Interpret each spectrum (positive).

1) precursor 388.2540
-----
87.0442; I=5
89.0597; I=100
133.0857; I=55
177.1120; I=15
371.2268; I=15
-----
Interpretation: Best structure, with high confidence: Octaethylene glycol, OCCOCCOCCOCCOCCOCCOCCOCCO (C16H34O9, [M+NH4]+). Class: Organooxygen compounds. (p = 0.91). tR 148 s.
Chance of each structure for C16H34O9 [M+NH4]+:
  91% Octaethylene glycol, OCCOCCOCCOCCOCCOCCOCCOCCO
  9% none of these
Fragment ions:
  371.2268 = C16H35O9+ (NH3 lost)
  177.1120 = C8H17O4+ (piece *CCOCCOCCOCCO)
  133.0857 = C6H13O3+ (piece *CCOCCOCCO)
  89.0597 = C4H9O2+ (piece *CCOCCO)
  87.0442 = C4H7O2+

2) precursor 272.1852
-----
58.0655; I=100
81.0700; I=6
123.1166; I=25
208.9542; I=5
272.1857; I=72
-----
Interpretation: Likely formula C14H25NO4 ([M+H]+, ion C14H26NO4+). Class: Fatty Acyls. (p = 0.96). tR 134 s.
Chance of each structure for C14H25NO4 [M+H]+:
  25% COC(=O)CCC(=O)OC1CC(C)(C)NC(C)(C)C1
  23% CC1(C)CC(OC(=O)CCCC(=O)O)CC(C)(C)N1
  4% CC(CC(=O)OC1CC(C)(C)NC(C)(C)C1)C(=O)O
  48% none of these
Fragment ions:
  272.1857 = C14H26NO4+ precursor
  123.1166 = C9H15+
  81.0700 = C6H9+
  58.0655 = C3H8N+

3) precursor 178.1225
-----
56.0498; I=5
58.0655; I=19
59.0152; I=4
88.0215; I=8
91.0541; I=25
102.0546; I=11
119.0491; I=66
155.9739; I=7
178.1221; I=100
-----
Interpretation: The ion is C11H16NO+. (p = 1.00). tR 143 s.
Chance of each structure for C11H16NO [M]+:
  34% (3-formylphenyl)methyl-trimethylazanium, C[N+](C)(C)Cc1cccc(C=O)c1
  27% (2-formylphenyl)methyl-trimethylazanium, C[N+](C)(C)Cc1ccccc1C=O
  16% trimethyl(phenacyl)azanium, C[N+](C)(C)CC(=O)c1ccccc1
  4% (4-formylphenyl)methyl-trimethylazanium, C[N+](C)(C)Cc1ccc(C=O)cc1
  19% none of these
Fragment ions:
  178.1221 = C11H16NO+ precursor
  119.0491 = C8H7O+ (C3H9N lost)
  91.0541 = C7H7+ (C4H9NO lost)
  58.0655 = C3H8N+
  56.0498 = C3H6N+

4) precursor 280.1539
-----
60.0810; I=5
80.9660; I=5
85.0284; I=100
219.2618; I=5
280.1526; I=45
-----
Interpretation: The ion is C15H22NO4+. (p = 0.94). tR 137 s.
Fragment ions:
  280.1526 = C15H22NO4+ precursor
  85.0284 = C4H5O2+
  60.0810 = C3H10N+

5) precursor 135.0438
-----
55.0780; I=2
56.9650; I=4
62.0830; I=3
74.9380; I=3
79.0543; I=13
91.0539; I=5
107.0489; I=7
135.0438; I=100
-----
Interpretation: The ion is C8H7O2+. (p = 1.00). tR 145 s.
Chance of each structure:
  20% Phthalide, O=C1OCc2ccccc21 as [M+H]+
  4% 2-(hydroxymethyl)benzoic acid, O=C(O)c1ccccc1CO as [M+H-H2O]+
  76% none of these
Fragment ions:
  135.0438 = C8H7O2+ precursor
  107.0489 = C7H7O+ (CO lost)
  91.0539 = C7H7+ (CO2 lost)
  79.0543 = C6H7+ (C2O2 lost)

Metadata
Source: Homo sapiens
MS platform: Q Exactive
Preparation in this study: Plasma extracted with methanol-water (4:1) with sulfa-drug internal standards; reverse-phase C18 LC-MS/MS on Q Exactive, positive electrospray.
Sample: time: Visit1; clinical group: sleep deprivation; material: blood plasma; method: C18 positive mode Q Exactive; sampling clock time: 23:15; extract: methanol-water (4:1)
Project: ONR Primary - Human-Plasma
Tags: GNPS, metabolomics, sleep, humans
Accession: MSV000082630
